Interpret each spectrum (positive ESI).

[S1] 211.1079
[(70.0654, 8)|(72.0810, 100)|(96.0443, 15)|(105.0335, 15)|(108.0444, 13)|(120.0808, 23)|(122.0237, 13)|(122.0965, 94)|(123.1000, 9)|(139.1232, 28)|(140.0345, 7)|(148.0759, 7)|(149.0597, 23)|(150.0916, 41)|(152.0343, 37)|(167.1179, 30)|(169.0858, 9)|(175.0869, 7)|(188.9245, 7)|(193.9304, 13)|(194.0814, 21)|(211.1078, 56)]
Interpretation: C10H15N2O3+; most likely C10H14N2O3 as [M+H]+. No structure assigned. Eluted at 81 s.
Fragment ions: 211.1078 C10H15N2O3+ precursor; 194.0814 C10H12NO3+ (loss of NH3); 175.0869 C10H11N2O+ (loss of 2 H2O); 169.0858 C9H13O3+ (loss of CH2N2); 167.1179 C9H15N2O+ (loss of CO2); 152.0343 C7H6NO3+ (loss of C3H9N); 150.0916 C9H12NO+ (loss of CH3NO2); 149.0597 C9H9O2+ (loss of CH6N2O); 148.0759 C9H10NO+ (loss of CH5NO2); 140.0345 C6H6NO3+ (loss of C4H9N); 139.1232 C8H15N2+ (loss of C2O3); 122.0965 C8H12N+ (loss of C2H3NO3); 122.0237 C6H4NO2+ (loss of C4H11NO); 120.0808 C8H10N+ (loss of C2H5NO3); 108.0444 C6H6NO+ (loss of C4H9NO2); 105.0335 C7H5O+ (loss of C3H10N2O2); 96.0443 C5H6NO+ (loss of C5H9NO2); 72.0810 C4H10N+ (loss of C6H5NO3); 70.0654 C4H8N+ (loss of C6H7NO3)
Candidates for C10H14N2O3 [M+H]+, with the chance of each: NCCCCn1c(C=O)ccc1C(=O)O (in silico), p=0.12; something else, p=0.88

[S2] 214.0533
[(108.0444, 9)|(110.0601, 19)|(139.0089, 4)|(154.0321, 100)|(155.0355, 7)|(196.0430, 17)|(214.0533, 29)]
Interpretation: The ion is C9H12NO3S+. Eluted at 57 s.
Fragment ions: 214.0533 C9H12NO3S+ precursor; 196.0430 C9H10NO2S+ (loss of H2O); 154.0321 C7H8NOS+ (loss of C2H4O2); 110.0601 C6H8NO+ (loss of C3H4O2S); 108.0444 C6H6NO+ (loss of C3H6O2S)

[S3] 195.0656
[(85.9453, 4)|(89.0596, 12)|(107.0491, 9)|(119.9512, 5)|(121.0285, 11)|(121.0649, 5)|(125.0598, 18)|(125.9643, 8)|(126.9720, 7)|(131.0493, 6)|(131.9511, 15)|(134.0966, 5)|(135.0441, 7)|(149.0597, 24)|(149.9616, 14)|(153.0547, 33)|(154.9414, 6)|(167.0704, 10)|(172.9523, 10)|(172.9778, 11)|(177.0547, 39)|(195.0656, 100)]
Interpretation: C10H11O4+; most likely C10H10O4 as [M+H]+. No structure assigned. Eluted at 62 s.
Fragment ions: 195.0656 C10H11O4+ precursor; 177.0547 C10H9O3+ (loss of H2O); 167.0704 C9H11O3+ (loss of CO); 153.0547 C8H9O3+ (loss of C2H2O); 149.0597 C9H9O2+ (loss of CH2O2); 135.0441 C8H7O2+ (loss of C2H4O2); 131.0493 C9H7O+ (loss of CH2O2 + H2O); 125.0598 C7H9O2+ (loss of C3H2O2); 121.0649 C8H9O+ (loss of C2H2O3); 121.0285 C7H5O2+ (loss of C3H6O2); 107.0491 C7H7O+ (loss of C3H4O3)

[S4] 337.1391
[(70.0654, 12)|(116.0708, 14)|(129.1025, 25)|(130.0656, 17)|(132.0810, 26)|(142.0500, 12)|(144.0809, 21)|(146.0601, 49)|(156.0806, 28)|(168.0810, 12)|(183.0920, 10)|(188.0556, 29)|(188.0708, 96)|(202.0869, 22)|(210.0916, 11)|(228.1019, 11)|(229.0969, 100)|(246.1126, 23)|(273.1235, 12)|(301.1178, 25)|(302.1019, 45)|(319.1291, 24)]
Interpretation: C16H21N2O6+; most likely C16H20N2O6 as [M+H]+. No structure assigned. Eluted at 63 s.
Fragment ions: 319.1291 C16H19N2O5+ (loss of H2O); 302.1019 C16H16NO5+ (loss of H2O + NH3); 301.1178 C16H17N2O4+ (loss of 2 H2O); 273.1235 C15H17N2O3+ (loss of CH2O2 + H2O); 246.1126 C14H16NO3+ (loss of C2H5NO3); 229.0969 C13H13N2O2+ (loss of C3H8O4); 228.1019 C14H14NO2+ (loss of C2H7NO4); 210.0916 C14H12NO+ (loss of C2H9NO5); 202.0869 C12H12NO2+ (loss of C4H9NO4); 188.0708 C11H10NO2+ (loss of C5H11NO4); 188.0556 C7H10NO5+ (loss of C9H11NO); 183.0920 C12H11N2+ (loss of C4H10O6); 168.0810 C12H10N+ (loss of C4H11NO6); 156.0806 C11H10N+ (loss of C5H11NO6); 146.0601 C9H8NO+ (loss of C7H13NO5); 144.0809 C10H10N+ (loss of C6H11NO6); 142.0500 C6H8NO3+ (loss of C10H13NO3); 132.0810 C9H10N+; 130.0656 C9H8N+; 129.1025 C6H13N2O+; 116.0708 C5H10NO2+; 70.0654 C4H8N+
Candidates for C16H20N2O6 [M+H]+, with the chance of each: NC(Cc1cn(C2OCC(O)C(O)C2O)c2ccccc12)C(=O)O, p=0.08; NC(Cc1c(C2OCC(O)C(O)C2O)[nH]c2ccccc12)C(=O)O, p=0.08; NC(Cc1cn(C2OC(CO)C(O)C2O)c2ccccc12)C(=O)O (in silico), p=0.05; O=C(O)C1Cc2c([nH]c3ccccc23)C(C(O)C(O)C(O)CO)N1, p=0.05; something else, p=0.74

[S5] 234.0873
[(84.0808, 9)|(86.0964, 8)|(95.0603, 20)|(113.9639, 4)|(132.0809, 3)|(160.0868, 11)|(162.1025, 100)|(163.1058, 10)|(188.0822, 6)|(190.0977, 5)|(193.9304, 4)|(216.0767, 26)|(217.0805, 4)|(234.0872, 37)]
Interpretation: The ion is C11H12N3O3+. Eluted at 66 s.
Fragment ions: 234.0872 C11H12N3O3+ precursor; 216.0767 C11H10N3O2+ (loss of H2O); 190.0977 C10H12N3O+ (loss of CO2); 188.0822 C10H10N3O+ (loss of CH2O2); 162.1025 C9H12N3+ (loss of C2O3); 160.0868 C9H10N3+ (loss of C2H2O3); 95.0603 C5H7N2+ (loss of C6H5NO3)
Candidates for C11H11N3O3 [M+H]+, with the chance of each: O=Cc1cccn1C(Cc1cnc[nH]1)C(=O)O (in silico), p=0.16; something else, p=0.84

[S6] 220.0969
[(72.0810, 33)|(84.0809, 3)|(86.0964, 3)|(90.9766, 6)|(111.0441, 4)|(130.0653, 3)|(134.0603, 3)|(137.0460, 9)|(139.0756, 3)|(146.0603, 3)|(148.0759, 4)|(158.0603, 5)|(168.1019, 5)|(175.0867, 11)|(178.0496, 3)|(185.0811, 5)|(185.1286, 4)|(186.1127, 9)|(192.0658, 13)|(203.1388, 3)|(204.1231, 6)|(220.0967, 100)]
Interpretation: The ion is C12H14NO3+. Eluted at 59 s.
Fragment ions: 220.0967 C12H14NO3+ precursor; 192.0658 C10H10NO3+ (loss of C2H4); 178.0496 C9H8NO3+ (loss of C3H6); 158.0603 C10H8NO+ (loss of C2H6O2); 148.0759 C9H10NO+ (loss of C3H4O2); 146.0603 C9H8NO+ (loss of C3H6O2); 139.0756 C8H11O2+ (loss of C4H3NO); 134.0603 C8H8NO+ (loss of C4H6O2); 130.0653 C9H8N+ (loss of C3H6O3); 111.0441 C6H7O2+ (loss of C6H7NO); 84.0809 C5H10N+ (loss of C7H4O3); 72.0810 C4H10N+ (loss of C8H4O3)

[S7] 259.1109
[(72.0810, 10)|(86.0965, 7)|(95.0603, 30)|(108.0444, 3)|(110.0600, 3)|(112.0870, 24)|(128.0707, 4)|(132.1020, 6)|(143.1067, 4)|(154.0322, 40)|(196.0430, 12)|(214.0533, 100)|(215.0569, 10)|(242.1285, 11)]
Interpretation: The ion is C11H19N2O3S+. Eluted at 58 s.
Fragment ions: 214.0533 C9H12NO3S+ (loss of C2H7N); 196.0430 C9H10NO2S+ (loss of C2H9NO); 154.0322 C7H8NOS+ (loss of C4H11NO2); 132.1020 C6H14NO2+ (loss of C5H5NOS); 128.0707 C6H10NO2+ (loss of C5H9NOS); 95.0603 C5H7N2+ (loss of C6H12O3S); 86.0965 C5H12N+ (loss of C6H7NO3S); 72.0810 C4H10N+ (loss of C7H9NO3S)

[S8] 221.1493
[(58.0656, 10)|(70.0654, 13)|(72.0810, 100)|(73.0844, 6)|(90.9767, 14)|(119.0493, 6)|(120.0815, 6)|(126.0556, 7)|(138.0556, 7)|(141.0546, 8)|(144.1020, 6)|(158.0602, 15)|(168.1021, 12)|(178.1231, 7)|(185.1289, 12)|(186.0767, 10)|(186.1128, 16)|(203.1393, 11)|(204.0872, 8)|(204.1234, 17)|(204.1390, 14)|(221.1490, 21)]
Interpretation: The ion is C9H21N2O4+. Eluted at 51 s.
Fragment ions: 221.1490 C9H21N2O4+ precursor; 204.1234 C9H18NO4+ (loss of NH3); 203.1393 C9H19N2O3+ (loss of H2O); 186.1128 C9H16NO3+ (loss of H2O + NH3); 185.1289 C9H17N2O2+ (loss of 2 H2O); 168.1021 C9H14NO2+ (loss of 2 H2O + NH3); 144.1020 C7H14NO2+ (loss of C2H7NO2); 126.0556 C6H8NO2+ (loss of C3H13NO2); 120.0815 C8H10N+ (loss of CH11NO4); 119.0493 C8H7O+ (loss of CH14N2O3); 72.0810 C4H10N+ (loss of C5H11NO4); 70.0654 C4H8N+ (loss of C5H13NO4); 58.0656 C3H8N+ (loss of C6H13NO4)

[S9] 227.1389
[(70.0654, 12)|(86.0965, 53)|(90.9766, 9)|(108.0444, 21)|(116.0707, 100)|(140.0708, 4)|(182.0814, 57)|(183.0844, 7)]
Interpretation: The ion is C11H19N2O3+. Eluted at 71 s.
Fragment ions: 182.0814 C9H12NO3+ (loss of C2H7N); 116.0707 C5H10NO2+ (loss of C6H9NO); 108.0444 C6H6NO+ (loss of C5H13NO2); 86.0965 C5H12N+ (loss of C6H7NO3); 70.0654 C4H8N+ (loss of C7H11NO3)

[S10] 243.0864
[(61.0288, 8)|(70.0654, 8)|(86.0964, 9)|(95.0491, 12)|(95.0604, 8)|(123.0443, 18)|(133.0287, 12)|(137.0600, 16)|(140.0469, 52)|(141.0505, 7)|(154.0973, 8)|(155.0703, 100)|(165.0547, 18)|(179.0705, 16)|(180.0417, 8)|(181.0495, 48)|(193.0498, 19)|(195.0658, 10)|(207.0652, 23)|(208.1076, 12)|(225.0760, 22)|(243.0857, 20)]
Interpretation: C11H15O6+; most likely C11H14O6 as [M+H]+. No structure assigned. Likely class: Organooxygen compounds. Eluted at 74 s.
Fragment ions: 243.0857 C11H15O6+ precursor; 225.0760 C11H13O5+ (loss of H2O); 207.0652 C11H11O4+ (loss of 2 H2O); 195.0658 C10H11O4+ (loss of CH4O2); 193.0498 C10H9O4+ (loss of CH6O2); 181.0495 C9H9O4+ (loss of C2H6O2); 179.0705 C10H11O3+ (loss of CH2O2 + H2O); 165.0547 C9H9O3+ (loss of C2H6O3); 155.0703 C8H11O3+ (loss of C3H4O3); 140.0469 C7H8O3+•; 137.0600 C8H9O2+ (loss of C3H6O4); 133.0287 C8H5O2+ (loss of C3H10O4); 123.0443 C7H7O2+ (loss of C4H8O4); 95.0491 C6H7O+ (loss of C5H8O5); 61.0288 C2H5O2+ (loss of C9H10O4)
Candidates for C11H14O6 [M+H]+, with the chance of each: 2,3-dihydroxy-1-(4-hydroxy-3,5-dimethoxyphenyl)propan-1-one, COc1cc(C(=O)C(O)CO)cc(OC)c1O, p=0.48; methyl 2-hydroxy-2-(4-hydroxy-3,5-dimethoxyphenyl)acetate, COC(=O)C(O)c1cc(OC)c(O)c(OC)c1, p=0.04; something else, p=0.48

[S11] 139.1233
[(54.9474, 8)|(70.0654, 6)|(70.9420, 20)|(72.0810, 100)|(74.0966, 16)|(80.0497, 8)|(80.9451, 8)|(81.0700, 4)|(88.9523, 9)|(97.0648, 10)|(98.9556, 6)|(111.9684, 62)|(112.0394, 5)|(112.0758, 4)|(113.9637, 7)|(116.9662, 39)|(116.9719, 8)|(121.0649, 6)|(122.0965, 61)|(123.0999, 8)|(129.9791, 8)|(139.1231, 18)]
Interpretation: C8H15N2+; most likely C8H14N2 as [M+H]+. No structure assigned. Eluted at 64 s.
Fragment ions: 139.1231 C8H15N2+ precursor; 122.0965 C8H12N+ (loss of NH3); 80.0497 C5H6N+ (loss of C3H9N); 74.0966 C4H12N+ (loss of C4H3N); 72.0810 C4H10N+ (loss of C4H5N); 70.0654 C4H8N+ (loss of C4H7N)
Candidates for C8H14N2 [M+H]+, with the chance of each: 4-pyrrol-1-ylbutan-1-amine, NCCCCn1cccc1, p=0.41; something else, p=0.59

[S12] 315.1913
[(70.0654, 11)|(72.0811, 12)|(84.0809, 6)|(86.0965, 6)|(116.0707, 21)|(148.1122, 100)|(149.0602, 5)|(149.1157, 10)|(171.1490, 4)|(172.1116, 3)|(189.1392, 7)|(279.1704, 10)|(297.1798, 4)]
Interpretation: Ion formula probably C15H27N2O5+. Another ion of the same compound would help confirm this. Eluted at 58 s.
Fragment ions: 279.1704 C15H23N2O3+ (loss of 2 H2O); 189.1392 C12H17N2+ (loss of C3H10O5); 171.1490 C9H19N2O+ (loss of C6H8O4); 149.0602 C9H9O2+ (loss of C6H18N2O3); 148.1122 C10H14N+ (loss of C5H13NO5); 116.0707 C5H10NO2+ (loss of C10H17NO3); 86.0965 C5H12N+; 84.0809 C5H10N+; 72.0811 C4H10N+; 70.0654 C4H8N+

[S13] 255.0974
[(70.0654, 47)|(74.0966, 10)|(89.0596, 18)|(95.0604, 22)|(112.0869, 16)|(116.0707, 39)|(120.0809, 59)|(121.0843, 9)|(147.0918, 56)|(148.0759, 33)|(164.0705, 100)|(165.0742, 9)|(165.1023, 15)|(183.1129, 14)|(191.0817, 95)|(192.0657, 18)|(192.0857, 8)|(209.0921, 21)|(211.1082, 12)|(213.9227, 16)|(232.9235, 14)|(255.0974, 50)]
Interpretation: The ion is C11H15N2O5+. Likely class: Carboxylic acids and derivatives. Eluted at 73 s.
Fragment ions: 255.0974 C11H15N2O5+ precursor; 211.1082 C10H15N2O3+ (loss of CO2); 209.0921 C10H13N2O3+ (loss of CH2O2); 192.0657 C10H10NO3+ (loss of CH5NO2); 191.0817 C10H11N2O2+ (loss of CH2O2 + H2O); 183.1129 C9H15N2O2+ (loss of C2O3); 165.1023 C9H13N2O+ (loss of C2H2O4); 164.0705 C9H10NO2+ (loss of C2H5NO3); 148.0759 C9H10NO+ (loss of C2H5NO4); 147.0918 C9H11N2+ (loss of C2H4O5); 120.0809 C8H10N+ (loss of C3H5NO5); 116.0707 C5H10NO2+ (loss of C6H5NO3); 95.0604 C5H7N2+ (loss of C6H8O5); 89.0596 C4H9O2+ (loss of C7H6N2O3); 70.0654 C4H8N+ (loss of C7H7NO5)

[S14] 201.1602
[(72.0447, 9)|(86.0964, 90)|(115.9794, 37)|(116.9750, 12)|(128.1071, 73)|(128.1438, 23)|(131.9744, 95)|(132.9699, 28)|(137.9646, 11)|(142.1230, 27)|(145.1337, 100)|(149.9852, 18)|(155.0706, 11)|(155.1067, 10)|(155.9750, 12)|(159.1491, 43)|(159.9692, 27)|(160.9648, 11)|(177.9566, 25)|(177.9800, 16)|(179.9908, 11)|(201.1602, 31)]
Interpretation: C10H21N2O2+; most likely C10H20N2O2 as [M+H]+. No structure assigned. Likely class: Carboxylic acids and derivatives. Eluted at 83 s.
Fragment ions: 201.1602 C10H21N2O2+ precursor; 159.1491 C8H19N2O+ (loss of C2H2O); 155.1067 C9H15O2+ (loss of CH6N2); 145.1337 C7H17N2O+ (loss of C3H4O); 142.1230 C8H16NO+ (loss of C2H5NO); 128.1438 C8H18N+ (loss of C2H3NO2); 128.1071 C7H14NO+ (loss of C3H7NO); 86.0964 C5H12N+ (loss of C5H9NO2); 72.0447 C3H6NO+ (loss of C7H15NO)
Candidates for C10H20N2O2 [M+H]+, with the chance of each: CCC(=O)NCCCCCNC(C)=O (in silico), p=0.15; something else, p=0.85

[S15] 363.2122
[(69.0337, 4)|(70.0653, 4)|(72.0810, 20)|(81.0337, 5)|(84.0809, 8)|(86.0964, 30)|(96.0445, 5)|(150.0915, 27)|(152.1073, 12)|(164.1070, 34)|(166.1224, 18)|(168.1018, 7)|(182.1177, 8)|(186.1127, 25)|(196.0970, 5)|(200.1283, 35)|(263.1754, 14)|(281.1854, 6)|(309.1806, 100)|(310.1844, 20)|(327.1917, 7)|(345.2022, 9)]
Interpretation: C16H31N2O7+; most likely C16H30N2O7 as [M+H]+. No structure assigned. Eluted at 63 s.
Fragment ions: 345.2022 C16H29N2O6+ (loss of H2O); 327.1917 C16H27N2O5+ (loss of 2 H2O); 309.1806 C16H25N2O4+ (loss of 3 H2O); 281.1854 C15H25N2O3+ (loss of CH6O4); 263.1754 C15H23N2O2+ (loss of CH8O5); 200.1283 C10H18NO3+ (loss of C6H13NO4); 196.0970 C10H14NO3+ (loss of C6H17NO4); 186.1127 C9H16NO3+ (loss of C7H15NO4); 182.1177 C10H16NO2+ (loss of C6H15NO5); 168.1018 C9H14NO2+ (loss of C7H17NO5); 166.1224 C10H16NO+ (loss of C6H15NO6); 164.1070 C10H14NO+ (loss of C6H17NO6); 152.1073 C9H14NO+; 150.0915 C9H12NO+; 96.0445 C5H6NO+; 86.0964 C5H12N+; 84.0809 C5H10N+; 81.0337 C5H5O+; 72.0810 C4H10N+; 70.0653 C4H8N+; 69.0337 C4H5O+

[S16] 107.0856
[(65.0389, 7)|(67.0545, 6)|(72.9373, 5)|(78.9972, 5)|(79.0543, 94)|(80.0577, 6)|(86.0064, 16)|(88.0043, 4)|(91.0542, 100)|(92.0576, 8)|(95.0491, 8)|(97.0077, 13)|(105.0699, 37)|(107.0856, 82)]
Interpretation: The ion is C8H11+. Eluted at 55 s.
Fragment ions: 107.0856 C8H11+ precursor; 91.0542 C7H7+ (loss of CH4); 79.0543 C6H7+ (loss of C2H4); 67.0545 C5H7+ (loss of C3H4); 65.0389 C5H5+ (loss of C3H6)
Candidates for C8H12O [M+H-H2O]+, with the chance of each: 2,5-dimethylcyclohexa-2,4-dien-1-ol, CC1=CC=C(C)C(O)C1, p=0.07; 1,5-dimethylcyclohexa-2,4-dien-1-ol, CC1=CC=CC(C)(O)C1, p=0.06; 1,4-dimethylcyclohexa-2,4-dien-1-ol, CC1=CCC(C)(O)C=C1, p=0.05; something else, p=0.82

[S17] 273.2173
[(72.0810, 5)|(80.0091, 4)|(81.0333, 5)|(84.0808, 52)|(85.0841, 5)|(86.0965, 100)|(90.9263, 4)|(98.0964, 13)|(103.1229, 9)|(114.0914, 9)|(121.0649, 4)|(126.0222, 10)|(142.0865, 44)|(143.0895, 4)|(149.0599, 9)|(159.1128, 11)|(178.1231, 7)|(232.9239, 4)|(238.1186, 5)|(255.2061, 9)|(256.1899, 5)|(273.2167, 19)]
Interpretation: C14H29N2O3+; most likely C14H28N2O3 as [M+H]+. No structure assigned. Eluted at 69 s.
Fragment ions: 273.2167 C14H29N2O3+ precursor; 256.1899 C14H26NO3+ (loss of NH3); 255.2061 C14H27N2O2+ (loss of H2O); 178.1231 C11H16NO+ (loss of C3H13NO2); 159.1128 C7H15N2O2+ (loss of C7H14O); 149.0599 C9H9O2+ (loss of C5H20N2O); 142.0865 C7H12NO2+ (loss of C7H17NO); 121.0649 C8H9O+ (loss of C6H20N2O2); 114.0914 C6H12NO+ (loss of C8H17NO2); 103.1229 C5H15N2+ (loss of C9H14O3); 98.0964 C6H12N+ (loss of C8H17NO3); 86.0965 C5H12N+ (loss of C9H17NO3); 84.0808 C5H10N+ (loss of C9H19NO3); 81.0333 C5H5O+ (loss of C9H24N2O2); 72.0810 C4H10N+

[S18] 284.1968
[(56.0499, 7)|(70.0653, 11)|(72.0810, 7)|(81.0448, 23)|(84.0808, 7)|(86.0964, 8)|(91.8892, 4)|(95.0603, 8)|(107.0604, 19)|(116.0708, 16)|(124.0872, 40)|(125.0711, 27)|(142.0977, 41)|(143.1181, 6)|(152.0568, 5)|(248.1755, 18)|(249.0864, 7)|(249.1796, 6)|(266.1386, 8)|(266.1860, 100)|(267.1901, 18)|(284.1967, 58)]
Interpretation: C14H26N3O3+; most likely C14H25N3O3 as [M+H]+. No structure assigned. Eluted at 46 s.
Fragment ions: 284.1967 C14H26N3O3+ precursor; 266.1860 C14H24N3O2+ (loss of H2O); 248.1755 C14H22N3O+ (loss of 2 H2O); 143.1181 C7H15N2O+ (loss of C7H11NO2); 142.0977 C6H12N3O+ (loss of C8H14O2); 125.0711 C6H9N2O+ (loss of C8H17NO2); 124.0872 C6H10N3+ (loss of C8H16O3); 116.0708 C5H10NO2+ (loss of C9H16N2O); 107.0604 C6H7N2+ (loss of C8H19NO3); 95.0603 C5H7N2+ (loss of C9H19NO3); 86.0964 C5H12N+ (loss of C9H14N2O3); 84.0808 C5H10N+; 81.0448 C4H5N2+; 72.0810 C4H10N+; 70.0653 C4H8N+; 56.0499 C3H6N+
Candidates for C14H25N3O3 [M+H]+, with the chance of each: CCCCCC(O)CC(=O)NC(CO)Cc1cnc[nH]1 (in silico), p=0.07; CCC(O)CCCCC(=O)NC(CO)Cc1cnc[nH]1 (in silico), p=0.03; O=C(CCCCCCCO)NC(CO)Cc1cnc[nH]1 (in silico), p=0.03; something else, p=0.87

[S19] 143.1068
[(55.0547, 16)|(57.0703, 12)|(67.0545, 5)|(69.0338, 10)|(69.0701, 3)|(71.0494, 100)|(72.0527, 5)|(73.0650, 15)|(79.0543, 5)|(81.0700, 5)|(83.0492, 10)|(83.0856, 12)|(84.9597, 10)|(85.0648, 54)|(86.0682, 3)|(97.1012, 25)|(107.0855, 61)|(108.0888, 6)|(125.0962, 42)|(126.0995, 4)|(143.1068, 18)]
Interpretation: C8H15O2+; most likely C8H14O2 as [M+H]+. No structure assigned. Eluted at 54 s.
Fragment ions: 143.1068 C8H15O2+ precursor; 125.0962 C8H13O+ (loss of H2O); 107.0855 C8H11+ (loss of 2 H2O); 97.1012 C7H13+ (loss of CH2O2); 85.0648 C5H9O+ (loss of C3H6O); 83.0856 C6H11+ (loss of C2H4O2); 83.0492 C5H7O+ (loss of C3H8O); 81.0700 C6H9+ (loss of C2H6O2); 79.0543 C6H7+ (loss of C2H8O2); 73.0650 C4H9O+ (loss of C4H6O); 71.0494 C4H7O+ (loss of C4H8O); 69.0338 C4H5O+ (loss of C4H10O); 67.0545 C5H7+ (loss of C3H8O2); 57.0703 C4H9+ (loss of C4H6O2); 55.0547 C4H7+ (loss of C4H8O2)

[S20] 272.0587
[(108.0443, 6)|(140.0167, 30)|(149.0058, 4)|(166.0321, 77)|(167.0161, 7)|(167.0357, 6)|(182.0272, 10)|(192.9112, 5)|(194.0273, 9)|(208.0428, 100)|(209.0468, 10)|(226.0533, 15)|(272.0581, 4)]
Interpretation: C11H14NO5S+; most likely C11H13NO5S as [M+H]+. No structure assigned. Eluted at 82 s.
Fragment ions: 272.0581 C11H14NO5S+ precursor; 226.0533 C10H12NO3S+ (loss of CH2O2); 208.0428 C10H10NO2S+ (loss of CH2O2 + H2O); 194.0273 C9H8NO2S+ (loss of C2H6O3); 182.0272 C8H8NO2S+ (loss of C3H6O3); 167.0161 C8H7O2S+ (loss of C3H7NO3); 166.0321 C8H8NOS+ (loss of C3H6O4); 140.0167 C6H6NOS+ (loss of C5H8O4); 108.0443 C6H6NO+ (loss of C5H8O4S)
Candidates for C11H13NO5S [M+H]+, with the chance of each: CC(=O)Nc1ccc(O)c(SCC(O)C(=O)O)c1 (in silico), p=0.22; something else, p=0.78

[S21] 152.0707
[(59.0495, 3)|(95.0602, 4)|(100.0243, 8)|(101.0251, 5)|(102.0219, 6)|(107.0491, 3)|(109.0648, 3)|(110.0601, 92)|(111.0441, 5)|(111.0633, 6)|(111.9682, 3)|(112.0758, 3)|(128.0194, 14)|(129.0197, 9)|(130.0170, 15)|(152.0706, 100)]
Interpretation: Acetaminophen, CC(=O)Nc1ccc(O)cc1; C8H9NO2, [M+H]+. No standard was run. Likely class: Phenols. Eluted at 64 s.
Fragment ions: 152.0706 C8H10NO2+ precursor; 111.0441 C6H7O2+ (loss of C2H3N); 110.0601 C6H8NO+ (loss of C2H2O)
Candidates for C8H9NO2 [M+H]+, with the chance of each: Acetaminophen, CC(=O)Nc1ccc(O)cc1, p=0.91; something else, p=0.09

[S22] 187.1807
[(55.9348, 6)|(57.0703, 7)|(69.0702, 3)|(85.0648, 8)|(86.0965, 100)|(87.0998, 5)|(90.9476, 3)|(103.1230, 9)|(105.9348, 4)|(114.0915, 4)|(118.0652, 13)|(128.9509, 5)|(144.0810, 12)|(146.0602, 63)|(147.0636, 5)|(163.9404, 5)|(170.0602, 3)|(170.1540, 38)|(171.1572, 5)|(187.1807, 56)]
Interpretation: C10H23N2O+; most likely C10H22N2O as [M+H]+. No structure assigned. Likely class: Carboximidic acids and derivatives. Eluted at 57 s.
Fragment ions: 187.1807 C10H23N2O+ precursor; 170.1540 C10H20NO+ (loss of NH3); 103.1230 C5H15N2+ (loss of C5H8O); 86.0965 C5H12N+ (loss of C5H11NO); 85.0648 C5H9O+ (loss of C5H14N2); 57.0703 C4H9+ (loss of C6H14N2O)

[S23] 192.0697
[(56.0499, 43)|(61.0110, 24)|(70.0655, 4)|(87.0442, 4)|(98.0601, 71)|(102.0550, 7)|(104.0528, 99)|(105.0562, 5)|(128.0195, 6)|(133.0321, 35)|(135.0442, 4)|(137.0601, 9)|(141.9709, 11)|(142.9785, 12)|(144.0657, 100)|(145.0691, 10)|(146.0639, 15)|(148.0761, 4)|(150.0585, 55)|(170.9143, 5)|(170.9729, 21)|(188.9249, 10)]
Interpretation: [M+H]+, C7H13NO3S, CSCCC(NC(C)=O)C(=O)O, N-acetyl-dl-methionine [level 2] The isomer CCCC(=O)NC(CS)C(=O)O fits about as well. (Organic acids and derivatives > Carboxylic acids and derivatives). Eluted at 67 s.
Fragment ions: 150.0585 C5H12NO2S+ (loss of C2H2O); 146.0639 C6H12NOS+ (loss of CH2O2); 144.0657 C6H10NO3+ (loss of CH4S); 133.0321 C5H9O2S+ (loss of C2H5NO); 104.0528 C4H10NS+ (loss of C3H4O3); 102.0550 C4H8NO2+ (loss of C3H6OS); 98.0601 C5H8NO+ (loss of C2H6O2S); 61.0110 C2H5S+ (loss of C5H9NO3); 56.0499 C3H6N+ (loss of C4H8O3S)

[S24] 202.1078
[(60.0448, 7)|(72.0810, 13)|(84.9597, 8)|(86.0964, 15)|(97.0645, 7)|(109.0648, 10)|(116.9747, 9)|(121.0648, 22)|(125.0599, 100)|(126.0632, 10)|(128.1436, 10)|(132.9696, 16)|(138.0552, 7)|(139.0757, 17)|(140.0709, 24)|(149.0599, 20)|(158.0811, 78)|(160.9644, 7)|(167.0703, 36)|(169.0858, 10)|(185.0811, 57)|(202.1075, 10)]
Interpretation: The ion is C9H16NO4+. Eluted at 60 s.
Fragment ions: 202.1075 C9H16NO4+ precursor; 185.0811 C9H13O4+ (loss of NH3); 167.0703 C9H11O3+ (loss of H2O + NH3); 158.0811 C7H12NO3+ (loss of C2H4O); 149.0599 C9H9O2+ (loss of 2 H2O + NH3); 139.0757 C8H11O2+ (loss of CH5NO2); 125.0599 C7H9O2+ (loss of C2H7NO2); 121.0648 C8H9O+ (loss of CH7NO3); 109.0648 C7H9O+ (loss of C2H7NO3); 97.0645 C6H9O+ (loss of C3H7NO3)

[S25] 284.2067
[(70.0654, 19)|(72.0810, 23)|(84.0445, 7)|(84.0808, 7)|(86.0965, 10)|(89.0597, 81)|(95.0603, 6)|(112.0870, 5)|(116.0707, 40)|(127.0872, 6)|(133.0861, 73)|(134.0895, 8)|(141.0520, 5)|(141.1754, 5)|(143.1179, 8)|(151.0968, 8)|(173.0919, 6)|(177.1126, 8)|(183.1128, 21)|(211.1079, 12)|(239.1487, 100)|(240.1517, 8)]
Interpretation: The ion is C12H30NO6+. Likely class: Organooxygen compounds. Eluted at 58 s.
Fragment ions: 239.1487 C10H23O6+ (loss of C2H7N); 151.0968 C6H15O4+ (loss of C6H15NO2); 133.0861 C6H13O3+ (loss of C6H17NO3); 89.0597 C4H9O2+ (loss of C8H21NO4)

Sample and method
Organism or sample type: Homo sapiens
MS platform: Q Exactive
Study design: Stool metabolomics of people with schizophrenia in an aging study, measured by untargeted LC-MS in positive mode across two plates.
Material: stool
Clinical group: schizophrenia
Method: positive mode, Q Exactive
Data set: Schizophrenia and aging study
Tags: Metabolomics, Stool, LC/MS
